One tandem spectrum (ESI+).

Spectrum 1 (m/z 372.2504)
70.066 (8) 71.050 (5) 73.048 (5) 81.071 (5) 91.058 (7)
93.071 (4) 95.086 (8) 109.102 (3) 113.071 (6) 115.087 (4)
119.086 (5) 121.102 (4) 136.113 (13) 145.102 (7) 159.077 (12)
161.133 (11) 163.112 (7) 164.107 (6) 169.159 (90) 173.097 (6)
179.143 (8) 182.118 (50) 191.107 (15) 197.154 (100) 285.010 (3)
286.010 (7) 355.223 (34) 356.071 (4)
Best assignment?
C18H34N3O5+; most likely C18H33N3O5 as [M+H]+. No structure assigned. (p = 0.78). Elutes at 730 s.
Fragment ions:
  70.066 C4H8N+
  71.050 C4H7O+
  81.071 C6H9+
  95.086 C7H11+
  113.071 C5H9N2O+
  119.086 C9H11+
  136.113 C9H14N+
  145.102 C11H13+
  159.077 C6H11N2O3+
  161.133 C12H17+
  163.112 C11H15O+
  164.107 C10H14NO+
  169.159 C11H21O+
  173.097 C12H13O+
  179.143 C12H19O+
  182.118 C10H16NO2+
  191.107 C12H15O2+
  197.154 C12H21O2+
  355.223 C18H31N2O5+

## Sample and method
Source: Bacillus amyloliquefaciens
Acquired on: Q Exactive
Preparation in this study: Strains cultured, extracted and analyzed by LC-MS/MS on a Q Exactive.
Sample: strain: GZYCT-4
Study: Tiny Earth JGI strains Batch 1
Keywords: Tiny Earth, JGI, Antibiotic Discovery
